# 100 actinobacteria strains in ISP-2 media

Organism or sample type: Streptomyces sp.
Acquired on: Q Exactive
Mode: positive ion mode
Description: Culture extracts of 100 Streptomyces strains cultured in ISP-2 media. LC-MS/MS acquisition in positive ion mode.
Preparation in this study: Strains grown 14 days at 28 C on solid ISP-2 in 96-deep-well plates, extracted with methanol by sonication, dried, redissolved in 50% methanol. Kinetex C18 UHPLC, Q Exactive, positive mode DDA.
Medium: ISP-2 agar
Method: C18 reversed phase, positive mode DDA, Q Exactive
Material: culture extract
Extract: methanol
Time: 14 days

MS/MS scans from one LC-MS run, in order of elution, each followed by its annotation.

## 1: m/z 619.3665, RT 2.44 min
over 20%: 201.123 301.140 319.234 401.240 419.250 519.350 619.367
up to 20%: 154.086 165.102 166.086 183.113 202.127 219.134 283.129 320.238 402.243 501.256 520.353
Ion formula C27H51N6O10+; adduct and structure open. Class: Fatty Acyls.
Assigned peaks: m/z 154.086 C8H12NO2+ | m/z 165.102 C9H13N2O+ | m/z 166.086 C9H12NO2+ | m/z 183.113 C9H15N2O2+ | m/z 201.123 C9H17N2O3+ | m/z 219.134 C9H19N2O4+ | m/z 283.129 C13H19N2O5+ | m/z 301.140 C13H21N2O6+ | m/z 319.234 C14H31N4O4+ | m/z 401.240 C18H33N4O6+ | m/z 419.250 C18H35N4O7+ | m/z 501.256 C22H37N4O9+ (C5H14N2O lost) | m/z 519.350 C23H47N6O7+ (C4H4O3 lost) | m/z 619.367 C27H51N6O10+ precursor

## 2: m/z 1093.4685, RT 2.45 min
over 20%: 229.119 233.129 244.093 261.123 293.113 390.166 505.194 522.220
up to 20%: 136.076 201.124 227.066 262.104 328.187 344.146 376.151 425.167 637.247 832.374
No annotation.

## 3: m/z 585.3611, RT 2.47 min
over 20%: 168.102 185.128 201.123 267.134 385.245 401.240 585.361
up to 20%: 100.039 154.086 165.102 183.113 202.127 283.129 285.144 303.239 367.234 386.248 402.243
Formula C27H48N6O8, ion [M+H]+. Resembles dehydroxynocardamine (O=C1CCC(=O)NCCCCCN(O)C(=O)CCC(=O)NCCCCCN(O)C(=O)CCC(=O)NCCCCCN1) but not peak for peak; possibly an isomer.
Assigned peaks: m/z 100.039 C4H6NO2+ | m/z 154.086 C8H12NO2+ | m/z 165.102 C9H13N2O+ | m/z 168.102 C9H14NO2+ | m/z 183.113 C9H15N2O2+ | m/z 185.128 C9H17N2O2+ | m/z 201.123 C9H17N2O3+ | m/z 267.134 C13H19N2O4+ | m/z 283.129 C13H19N2O5+ | m/z 285.144 C13H21N2O5+ | m/z 303.239 C14H31N4O3+ | m/z 367.234 C18H31N4O4+ | m/z 385.245 C18H33N4O5+ | m/z 401.240 C18H33N4O6+ (C9H16N2O2 lost) | m/z 585.361 C27H49N6O8+ precursor

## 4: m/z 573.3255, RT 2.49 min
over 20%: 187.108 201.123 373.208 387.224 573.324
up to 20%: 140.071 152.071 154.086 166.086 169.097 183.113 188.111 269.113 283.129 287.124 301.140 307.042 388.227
Neutral formula C25H44N6O9 ([M+H]+); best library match 1,11,21-trihydroxy-1,6,11,16,21,26-hexazacyclohentriacontane-2,5,12,15,22,25-hexone, SMILES O=C1CCC(=O)N(O)CCCCCNC(=O)CCC(=O)N(O)CCCCNC(=O)CCC(=O)N(O)CCCCN1. Belongs to Phenylpropanoids and polyketides > Macrolactams.
Assigned peaks: m/z 140.071 C7H10NO2+ | m/z 152.071 C8H10NO2+ | m/z 154.086 C8H12NO2+ | m/z 166.086 C9H12NO2+ | m/z 169.097 C8H13N2O2+ | m/z 183.113 C9H15N2O2+ | m/z 187.108 C8H15N2O3+ | m/z 201.123 C9H17N2O3+ | m/z 269.113 C12H17N2O5+ | m/z 283.129 C13H19N2O5+ | m/z 287.124 C12H19N2O6+ | m/z 301.140 C13H21N2O6+ | m/z 373.208 C16H29N4O6+ | m/z 387.224 C17H31N4O6+ (C8H14N2O3 lost) | m/z 573.324 C25H45N6O9+ precursor

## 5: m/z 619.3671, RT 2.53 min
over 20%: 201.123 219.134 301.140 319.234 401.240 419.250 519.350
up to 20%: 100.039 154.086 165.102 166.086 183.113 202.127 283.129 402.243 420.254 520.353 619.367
C27H51N6O10+; most likely C27H50N6O10 as [M+H]+. No structure assigned. Class: Fatty Acyls.
Candidates for C27H50N6O10 [M+H]+, with the chance of each: 0.30 Desferrioxamine G1, NCCCCCN(O)C(=O)CCC(O)=NCCCCCN(O)C(=O)CCC(O)=NCCCCCN(O)C(=O)CCC(=O)O | 0.70 none of these
Assigned peaks: m/z 100.039 C4H6NO2+ | m/z 154.086 C8H12NO2+ | m/z 165.102 C9H13N2O+ | m/z 166.086 C9H12NO2+ | m/z 183.113 C9H15N2O2+ | m/z 201.123 C9H17N2O3+ | m/z 219.134 C9H19N2O4+ | m/z 283.129 C13H19N2O5+ | m/z 301.140 C13H21N2O6+ | m/z 319.234 C14H31N4O4+ | m/z 401.240 C18H33N4O6+ | m/z 419.250 C18H35N4O7+ | m/z 519.350 C23H47N6O7+ (C4H4O3 lost) | m/z 619.367 C27H51N6O10+ precursor

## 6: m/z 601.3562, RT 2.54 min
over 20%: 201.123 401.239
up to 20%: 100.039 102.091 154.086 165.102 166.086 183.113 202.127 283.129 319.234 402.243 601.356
[M+H]+ of deferrioxamine E (C27H48N6O9); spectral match. O=C1CCC(=O)N(O)CCCCCNC(=O)CCC(=O)N(O)CCCCCNC(=O)CCC(=O)N(O)CCCCCN1 Stereochemistry is not determined. Compound class: Macrolactams.
Assigned peaks: m/z 100.039 C4H6NO2+ | m/z 102.091 C5H12NO+ | m/z 154.086 C8H12NO2+ | m/z 165.102 C9H13N2O+ | m/z 166.086 C9H12NO2+ | m/z 183.113 C9H15N2O2+ | m/z 201.123 C9H17N2O3+ | m/z 283.129 C13H19N2O5+ | m/z 319.234 C14H31N4O4+ | m/z 401.239 C18H33N4O6+ | m/z 601.356 C27H49N6O9+ precursor

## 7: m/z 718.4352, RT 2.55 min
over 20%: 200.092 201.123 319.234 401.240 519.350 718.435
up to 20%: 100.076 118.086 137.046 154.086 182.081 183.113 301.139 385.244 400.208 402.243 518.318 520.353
C32H60N7O11+; most likely C32H59N7O11 as [M+H]+. No structure assigned.
Assigned peaks: m/z 100.076 C5H10NO+ | m/z 118.086 C5H12NO2+ | m/z 137.046 C5H5N4O+ | m/z 154.086 C8H12NO2+ | m/z 182.081 C9H12NO3+ | m/z 183.113 C9H15N2O2+ | m/z 200.092 C9H14NO4+ | m/z 201.123 C9H17N2O3+ | m/z 301.139 C13H21N2O6+ | m/z 319.234 C14H31N4O4+ | m/z 400.208 C18H30N3O7+ | m/z 518.318 C23H44N5O8+ | m/z 519.350 C23H47N6O7+ (C9H13NO4 lost) | m/z 718.435 C32H60N7O11+ precursor

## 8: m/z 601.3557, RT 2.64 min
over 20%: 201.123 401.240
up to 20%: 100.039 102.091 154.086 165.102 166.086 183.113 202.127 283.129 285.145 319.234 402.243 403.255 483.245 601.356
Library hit: deferrioxamine E; C27H48N6O9; [M+H]+; O=C1CCC(=O)N(O)CCCCCNC(=O)CCC(=O)N(O)CCCCCNC(=O)CCC(=O)N(O)CCCCCN1. Stereochemistry is not determined.
Assigned peaks: m/z 100.039 C4H6NO2+ | m/z 102.091 C5H12NO+ | m/z 154.086 C8H12NO2+ | m/z 165.102 C9H13N2O+ | m/z 166.086 C9H12NO2+ | m/z 183.113 C9H15N2O2+ | m/z 201.123 C9H17N2O3+ | m/z 283.129 C13H19N2O5+ | m/z 319.234 C14H31N4O4+ | m/z 401.240 C18H33N4O6+ | m/z 601.356 C27H49N6O9+ precursor

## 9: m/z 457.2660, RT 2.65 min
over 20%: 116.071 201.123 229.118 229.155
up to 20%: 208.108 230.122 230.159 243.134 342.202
C21H37N4O7+; most likely C21H36N4O7 as [M+H]+. No structure assigned.
Assigned peaks: m/z 116.071 C5H10NO2+ | m/z 201.123 C9H17N2O3+ | m/z 229.118 C10H17N2O4+ | m/z 229.155 C11H21N2O3+ | m/z 243.134 C11H19N2O4+ | m/z 342.202 C16H28N3O5+ (C5H9NO2 lost)

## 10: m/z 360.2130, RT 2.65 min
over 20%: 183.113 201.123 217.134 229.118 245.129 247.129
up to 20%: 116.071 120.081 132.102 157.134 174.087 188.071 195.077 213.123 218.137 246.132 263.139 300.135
C16H30N3O6+; most likely C16H29N3O6 as [M+H]+. No structure assigned.
Assigned peaks: m/z 116.071 C5H10NO2+ | m/z 120.081 C8H10N+ | m/z 132.102 C6H14NO2+ | m/z 157.134 C8H17N2O+ | m/z 174.087 C6H12N3O3+ (C10H18O3 lost) | m/z 183.113 C9H15N2O2+ (C7H15NO4 lost) | m/z 188.071 C11H10NO2+ (C5H20N2O4 lost) | m/z 195.077 C9H11N2O3+ (C7H19NO3 lost) | m/z 201.123 C9H17N2O3+ (C7H13NO3 lost) | m/z 213.123 C10H17N2O3+ (C6H13NO3 lost) | m/z 217.134 C13H17N2O+ (C3H13NO5 lost) | m/z 229.118 C10H17N2O4+ (C6H13NO2 lost) | m/z 245.129 C14H17N2O2+ (C2H13NO4 lost) | m/z 247.129 C10H19N2O5+ (C6H11NO lost) | m/z 263.139 C14H19N2O3+ (C2H11NO3 lost)

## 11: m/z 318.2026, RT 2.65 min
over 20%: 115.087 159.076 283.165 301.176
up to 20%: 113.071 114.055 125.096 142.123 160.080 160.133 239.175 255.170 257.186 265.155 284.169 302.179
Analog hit: 3-hydroxydecenoyl citrulline | CCCCCCCC(O)CC(=O)NC(CCCNC(N)=O)C(=O)O | [M+H]+ | delta -28.0313 | -C2H4. Formula C14H27N3O5, [M+H]+. Probably C2H4 fewer (chain two carbons shorter); the site is not known. The scaffold is a hypothesis.
Assigned peaks: m/z 113.071 C5H9N2O+ | m/z 114.055 C5H8NO2+ | m/z 115.087 C5H11N2O+ | m/z 125.096 C8H13O+ (C6H15N3O4 lost) | m/z 142.123 C8H16NO+ (C6H12N2O4 lost) | m/z 159.076 C6H11N2O3+ (C8H17NO2 lost) | m/z 160.133 C8H18NO2+ (C6H10N2O3 lost) | m/z 239.175 C13H23N2O2+ (CH5NO3 lost) | m/z 255.170 C13H23N2O3+ (CH5NO2 lost) | m/z 257.186 C13H25N2O3+ (CH3NO2 lost) | m/z 265.155 C14H21N2O3+ (2 H2O + NH3 lost) | m/z 283.165 C14H23N2O4+ (H2O + NH3 lost) | m/z 301.176 C14H25N2O5+ (NH3 lost)

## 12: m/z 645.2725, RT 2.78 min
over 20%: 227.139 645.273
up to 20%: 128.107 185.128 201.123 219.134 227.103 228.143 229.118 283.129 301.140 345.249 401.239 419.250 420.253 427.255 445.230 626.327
Unknown.

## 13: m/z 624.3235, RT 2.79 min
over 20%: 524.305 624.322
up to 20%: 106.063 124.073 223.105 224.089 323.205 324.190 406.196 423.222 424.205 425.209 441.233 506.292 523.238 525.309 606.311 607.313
C27H47N5NaO10+; most likely C27H47N5O10 as [M+Na]+. No structure assigned. Class: Macrolactams.
Candidates for C27H47N5O10 [M+Na]+, with the chance of each: 0.46 O=C1CCC(=O)N(O)CCCCCNC(=O)CCC(=O)N(O)CCCCCOC(=O)CCC(=O)N(O)CCCCCN1 | 0.54 none of these
Assigned peaks: m/z 106.063 C5H9NNa+ | m/z 223.105 C9H16N2NaO3+ | m/z 224.089 C9H15NNaO4+ | m/z 323.205 C14H28N4NaO3+ | m/z 324.190 C14H27N3NaO4+ | m/z 523.238 C22H36N4NaO9+ (C5H11NO lost) | m/z 524.305 C23H43N5NaO7+ (C4H4O3 lost) | m/z 606.311 C27H45N5NaO9+ (H2O lost) | m/z 624.322 C27H47N5NaO10+ precursor

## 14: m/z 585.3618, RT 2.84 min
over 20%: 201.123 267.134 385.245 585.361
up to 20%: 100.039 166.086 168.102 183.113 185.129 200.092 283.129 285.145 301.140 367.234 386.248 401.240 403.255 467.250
[M+H]+, C27H48N6O8, O=C1CCC(=O)NCCCCCN(O)C(=O)CCC(=O)NCCCCCN(O)C(=O)CCC(=O)NCCCCCN1, dehydroxynocardamine [level 2].
Assigned peaks: m/z 100.039 C4H6NO2+ | m/z 166.086 C9H12NO2+ | m/z 168.102 C9H14NO2+ | m/z 183.113 C9H15N2O2+ | m/z 185.129 C9H17N2O2+ | m/z 201.123 C9H17N2O3+ | m/z 267.134 C13H19N2O4+ | m/z 283.129 C13H19N2O5+ | m/z 285.145 C13H21N2O5+ | m/z 301.140 C13H21N2O6+ | m/z 367.234 C18H31N4O4+ | m/z 385.245 C18H33N4O5+ | m/z 401.240 C18H33N4O6+ (C9H16N2O2 lost) | m/z 403.255 C18H35N4O6+ (C9H14N2O2 lost) | m/z 467.250 C22H35N4O7+ (C5H14N2O lost) | m/z 585.361 C27H49N6O8+ precursor

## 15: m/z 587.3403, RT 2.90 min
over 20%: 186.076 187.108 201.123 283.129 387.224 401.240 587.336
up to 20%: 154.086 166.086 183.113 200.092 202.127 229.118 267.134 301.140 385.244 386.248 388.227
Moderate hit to desmethylenylnocardamine, O=C1CCC(=O)N(O)CCCCCNC(=O)CCC(=O)N(O)CCCCNC(=O)CCC(=O)N(O)CCCCCN1; C26H46N6O9 as [M+H]+. The formula is firmer than the structure.
Assigned peaks: m/z 154.086 C8H12NO2+ | m/z 166.086 C9H12NO2+ | m/z 183.113 C9H15N2O2+ | m/z 187.108 C8H15N2O3+ | m/z 201.123 C9H17N2O3+ | m/z 283.129 C13H19N2O5+ | m/z 301.140 C13H21N2O6+ | m/z 387.224 C17H31N4O6+ | m/z 401.240 C18H33N4O6+ (C8H14N2O3 lost) | m/z 587.336 C26H47N6O9+ precursor

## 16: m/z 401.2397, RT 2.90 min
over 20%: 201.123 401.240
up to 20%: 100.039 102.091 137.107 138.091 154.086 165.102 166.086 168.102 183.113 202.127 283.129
[M+H]+, C18H32N4O6, O=C1CCC(=O)N(O)CCCCCNC(=O)CCC(=O)N(O)CCCCCN1, Bisucaberin [level 2] A positional isomer or stereoisomer could give the same spectrum. Class: Phenylpropanoids and polyketides > Macrolactams. Co-elutes with 15, which gives this ion as a fragment: possibly formed in the source.
Assigned peaks: m/z 100.039 C4H6NO2+ | m/z 137.107 C8H13N2+ | m/z 138.091 C8H12NO+ | m/z 154.086 C8H12NO2+ | m/z 165.102 C9H13N2O+ | m/z 166.086 C9H12NO2+ | m/z 168.102 C9H14NO2+ | m/z 183.113 C9H15N2O2+ | m/z 201.123 C9H17N2O3+ | m/z 283.129 C13H19N2O5+ (C5H14N2O lost) | m/z 401.240 C18H33N4O6+ precursor

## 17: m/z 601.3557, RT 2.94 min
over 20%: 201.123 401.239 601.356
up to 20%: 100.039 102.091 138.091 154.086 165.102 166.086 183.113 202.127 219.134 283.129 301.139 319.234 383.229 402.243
C27H48N6O9, seen as [M+H]+. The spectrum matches deferrioxamine E, O=C1CCC(=O)N(O)CCCCCNC(=O)CCC(=O)N(O)CCCCCNC(=O)CCC(=O)N(O)CCCCCN1 (MSI level 2).
Assigned peaks: m/z 100.039 C4H6NO2+ | m/z 102.091 C5H12NO+ | m/z 138.091 C8H12NO+ | m/z 154.086 C8H12NO2+ | m/z 165.102 C9H13N2O+ | m/z 166.086 C9H12NO2+ | m/z 183.113 C9H15N2O2+ | m/z 201.123 C9H17N2O3+ | m/z 219.134 C9H19N2O4+ | m/z 283.129 C13H19N2O5+ | m/z 301.139 C13H21N2O6+ | m/z 319.234 C14H31N4O4+ | m/z 401.239 C18H33N4O6+ | m/z 601.356 C27H49N6O9+ precursor

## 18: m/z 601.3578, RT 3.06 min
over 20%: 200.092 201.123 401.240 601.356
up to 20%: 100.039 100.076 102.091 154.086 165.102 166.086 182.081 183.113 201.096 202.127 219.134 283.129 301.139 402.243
[M+H]+ of deferrioxamine E (C27H48N6O9); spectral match. O=C1CCC(=O)N(O)CCCCCNC(=O)CCC(=O)N(O)CCCCCNC(=O)CCC(=O)N(O)CCCCCN1. (Phenylpropanoids and polyketides / Macrolactams).
Assigned peaks: m/z 100.039 C4H6NO2+ | m/z 102.091 C5H12NO+ | m/z 154.086 C8H12NO2+ | m/z 165.102 C9H13N2O+ | m/z 166.086 C9H12NO2+ | m/z 183.113 C9H15N2O2+ | m/z 201.123 C9H17N2O3+ | m/z 219.134 C9H19N2O4+ | m/z 283.129 C13H19N2O5+ | m/z 301.139 C13H21N2O6+ | m/z 401.240 C18H33N4O6+ | m/z 601.356 C27H49N6O9+ precursor

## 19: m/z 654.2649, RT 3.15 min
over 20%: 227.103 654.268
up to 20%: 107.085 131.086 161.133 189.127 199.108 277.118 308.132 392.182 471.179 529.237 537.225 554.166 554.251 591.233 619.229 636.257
Formula C33H38F2N5O5P ([M+H]+), rings plus double bonds: 17. No structure assigned.
Assigned peaks: m/z 107.085 C8H11+ | m/z 131.086 C10H11+ | m/z 161.133 C12H17+ | m/z 189.127 C13H17O+ | m/z 554.166 C28H27F2N3O5P+ (C5H12N2 lost) | m/z 591.233 C32H34F2N4O3P+ (CH5NO2 lost) | m/z 619.229 C33H34F2N4O4P+ (H2O + NH3 lost) | m/z 636.257 C33H37F2N5O4P+ (H2O lost) | m/z 654.268 C33H39F2N5O5P+ precursor

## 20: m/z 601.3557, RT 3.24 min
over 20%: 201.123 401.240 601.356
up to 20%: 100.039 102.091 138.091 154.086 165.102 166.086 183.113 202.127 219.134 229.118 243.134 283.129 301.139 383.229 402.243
deferrioxamine E, C27H48N6O9, [M+H]+, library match (level 2). SMILES N1(O)CCCCCNC(=O)CCC(=O)N(O)CCCCCNC(=O)CCC(=O)N(O)CCCCCNC(=O)CCC1=O No standard was run, so an isomer is possible. Compound class: Macrolactams.
Assigned peaks: m/z 100.039 C4H6NO2+ | m/z 102.091 C5H12NO+ | m/z 138.091 C8H12NO+ | m/z 154.086 C8H12NO2+ | m/z 165.102 C9H13N2O+ | m/z 166.086 C9H12NO2+ | m/z 183.113 C9H15N2O2+ | m/z 201.123 C9H17N2O3+ | m/z 219.134 C9H19N2O4+ | m/z 283.129 C13H19N2O5+ | m/z 301.139 C13H21N2O6+ | m/z 401.240 C18H33N4O6+ | m/z 601.356 C27H49N6O9+ precursor

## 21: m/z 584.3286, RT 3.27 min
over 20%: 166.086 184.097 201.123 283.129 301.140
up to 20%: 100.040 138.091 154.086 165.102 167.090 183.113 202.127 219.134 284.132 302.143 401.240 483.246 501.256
Ion formula C27H46N5O9+; adduct and structure open.
Assigned peaks: m/z 165.102 C9H13N2O+ | m/z 166.086 C9H12NO2+ | m/z 183.113 C9H15N2O2+ | m/z 184.097 C9H14NO3+ | m/z 201.123 C9H17N2O3+ | m/z 283.129 C13H19N2O5+ | m/z 301.140 C13H21N2O6+ | m/z 401.240 C18H33N4O6+ (C9H13NO3 lost) | m/z 483.246 C22H35N4O8+ (C5H11NO lost) | m/z 501.256 C22H37N4O9+ (C5H9N lost)

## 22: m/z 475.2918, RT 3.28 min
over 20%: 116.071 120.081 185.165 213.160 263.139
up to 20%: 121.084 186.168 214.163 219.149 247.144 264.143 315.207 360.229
C25H39N4O5+; most likely C25H38N4O5 as [M+H]+. No structure assigned. Class: Polypeptides.
Candidates for C25H38N4O5 [M+H]+, with the chance of each: 0.06 CC(C)CC(N)C(=O)NC(C(=O)NC(Cc1ccccc1)C(=O)N1CCCC1C(=O)O)C(C)C (in silico) | 0.04 CCC(C)C(N)C(=O)NC(C(=O)NC(Cc1ccccc1)C(=O)N1CCCC1C(=O)O)C(C)C (in silico) | 0.90 none of these
Assigned peaks: m/z 116.071 C5H10NO2+ | m/z 120.081 C8H10N+ | m/z 185.165 C10H21N2O+ | m/z 213.160 C11H21N2O2+ | m/z 263.139 C14H19N2O3+ | m/z 315.207 C19H27N2O2+ (C6H12N2O3 lost) | m/z 360.229 C20H30N3O3+ (C5H9NO2 lost)

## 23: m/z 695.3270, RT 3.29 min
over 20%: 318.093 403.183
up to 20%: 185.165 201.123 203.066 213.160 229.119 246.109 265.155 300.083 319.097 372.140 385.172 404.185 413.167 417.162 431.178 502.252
C31H47N6O12+; most likely C31H46N6O12 as [M+H]+. No structure assigned.
Assigned peaks: m/z 201.123 C9H17N2O3+ | m/z 203.066 C7H11N2O5+ | m/z 213.160 C11H21N2O2+ | m/z 229.119 C10H17N2O4+ | m/z 265.155 C14H21N2O3+ | m/z 300.083 C11H14N3O7+ | m/z 318.093 C11H16N3O8+ | m/z 372.140 C15H22N3O8+ | m/z 385.172 C16H25N4O7+ | m/z 403.183 C16H27N4O8+ | m/z 417.162 C16H25N4O9+ | m/z 431.178 C17H27N4O9+ | m/z 502.252 C21H36N5O9+ (C10H11NO3 lost)

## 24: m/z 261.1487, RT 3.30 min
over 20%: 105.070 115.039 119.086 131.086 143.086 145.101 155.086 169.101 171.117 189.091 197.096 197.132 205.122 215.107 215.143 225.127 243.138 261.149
Ion formula C16H21O3+; adduct and structure open.
Assigned peaks: m/z 105.070 C8H9+ (C8H12O3 lost) | m/z 115.039 C5H7O3+ (C11H14 lost) | m/z 119.086 C9H11+ (C7H10O3 lost) | m/z 131.086 C10H11+ (C6H10O3 lost) | m/z 143.086 C11H11+ (C5H10O3 lost) | m/z 145.101 C11H13+ (C5H8O3 lost) | m/z 155.086 C12H11+ (C4H10O3 lost) | m/z 169.101 C13H13+ (C3H8O3 lost) | m/z 171.117 C13H15+ (C3H6O3 lost) | m/z 189.091 C12H13O2+ (C4H8O lost) | m/z 197.096 C14H13O+ (C2H8O2 lost) | m/z 197.132 C15H17+ (CH2O2 + H2O lost) | m/z 205.122 C13H17O2+ (C3H4O lost) | m/z 215.107 C14H15O2+ (C2H6O lost) | m/z 215.143 C15H19O+ (CH2O2 lost) | m/z 225.127 C16H17O+ (2 H2O lost) | m/z 243.138 C16H19O2+ (H2O lost) | m/z 261.149 C16H21O3+ precursor

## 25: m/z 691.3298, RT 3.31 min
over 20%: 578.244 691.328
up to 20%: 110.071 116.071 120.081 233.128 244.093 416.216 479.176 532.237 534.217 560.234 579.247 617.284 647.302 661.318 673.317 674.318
No annotation.

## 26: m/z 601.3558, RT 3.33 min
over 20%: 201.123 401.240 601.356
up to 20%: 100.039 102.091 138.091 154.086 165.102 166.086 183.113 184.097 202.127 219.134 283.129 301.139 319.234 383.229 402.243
Putatively deferrioxamine E (C27H48N6O9, [M+H]+): O=C1CCC(=O)N(O)CCCCCNC(=O)CCC(=O)N(O)CCCCCNC(=O)CCC(=O)N(O)CCCCCN1 Isomers are not excluded. (Phenylpropanoids and polyketides > Macrolactams).
Assigned peaks: m/z 100.039 C4H6NO2+ | m/z 102.091 C5H12NO+ | m/z 138.091 C8H12NO+ | m/z 154.086 C8H12NO2+ | m/z 165.102 C9H13N2O+ | m/z 166.086 C9H12NO2+ | m/z 183.113 C9H15N2O2+ | m/z 201.123 C9H17N2O3+ | m/z 219.134 C9H19N2O4+ | m/z 283.129 C13H19N2O5+ | m/z 301.139 C13H21N2O6+ | m/z 319.234 C14H31N4O4+ | m/z 401.240 C18H33N4O6+ | m/z 601.356 C27H49N6O9+ precursor

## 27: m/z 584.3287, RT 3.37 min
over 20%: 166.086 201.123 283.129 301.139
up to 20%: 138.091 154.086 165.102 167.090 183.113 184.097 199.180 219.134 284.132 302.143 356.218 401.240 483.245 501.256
Ion formula C27H46N5O9+; adduct and structure open.
Assigned peaks: m/z 165.102 C9H13N2O+ | m/z 166.086 C9H12NO2+ | m/z 183.113 C9H15N2O2+ | m/z 184.097 C9H14NO3+ | m/z 201.123 C9H17N2O3+ | m/z 283.129 C13H19N2O5+ | m/z 301.139 C13H21N2O6+ | m/z 401.240 C18H33N4O6+ (C9H13NO3 lost) | m/z 483.245 C22H35N4O8+ (C5H11NO lost) | m/z 501.256 C22H37N4O9+ (C5H9N lost)

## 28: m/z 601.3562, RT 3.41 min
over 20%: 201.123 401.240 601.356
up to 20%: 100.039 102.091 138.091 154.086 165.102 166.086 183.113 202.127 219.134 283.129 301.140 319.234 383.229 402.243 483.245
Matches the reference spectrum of deferrioxamine E. Formula C27H48N6O9, ion [M+H]+, structure C1CCCCN(O)C(=O)CCC(=O)NCCCCCN(O)C(=O)CCC(=O)NCCCCCN(O)C(=O)CCC(=O)N1. A positional isomer or stereoisomer could give the same spectrum.
Assigned peaks: m/z 100.039 C4H6NO2+ | m/z 102.091 C5H12NO+ | m/z 138.091 C8H12NO+ | m/z 154.086 C8H12NO2+ | m/z 165.102 C9H13N2O+ | m/z 166.086 C9H12NO2+ | m/z 183.113 C9H15N2O2+ | m/z 201.123 C9H17N2O3+ | m/z 219.134 C9H19N2O4+ | m/z 283.129 C13H19N2O5+ | m/z 301.140 C13H21N2O6+ | m/z 319.234 C14H31N4O4+ | m/z 401.240 C18H33N4O6+ | m/z 483.245 C22H35N4O8+ (C5H14N2O lost) | m/z 601.356 C27H49N6O9+ precursor

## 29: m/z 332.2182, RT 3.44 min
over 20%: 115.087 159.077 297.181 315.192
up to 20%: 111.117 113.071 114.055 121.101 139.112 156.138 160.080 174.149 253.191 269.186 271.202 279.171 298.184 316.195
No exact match. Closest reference: 3-hydroxydecenoyl citrulline, CCCCCCCC(O)CC(=O)NC(CCCNC(N)=O)C(=O)O ([M+H]+ 346.2336), shifted by -14.0157 (-CH2). Ion C15H30N3O5+, neutral C15H29N3O5. Reads as one CH2 fewer (demethylated form or lower homolog). Treat the relationship as a lead only.
Assigned peaks: m/z 111.117 C8H15+ | m/z 113.071 C5H9N2O+ | m/z 114.055 C5H8NO2+ | m/z 115.087 C5H11N2O+ | m/z 121.101 C9H13+ | m/z 139.112 C9H15O+ (C6H15N3O4 lost) | m/z 156.138 C9H18NO+ (C6H12N2O4 lost) | m/z 159.077 C6H11N2O3+ (C9H19NO2 lost) | m/z 174.149 C9H20NO2+ (C6H10N2O3 lost) | m/z 253.191 C14H25N2O2+ (CH5NO3 lost) | m/z 269.186 C14H25N2O3+ (CH5NO2 lost) | m/z 271.202 C14H27N2O3+ (CH3NO2 lost) | m/z 279.171 C15H23N2O3+ (2 H2O + NH3 lost) | m/z 297.181 C15H25N2O4+ (H2O + NH3 lost) | m/z 315.192 C15H27N2O5+ (NH3 lost)
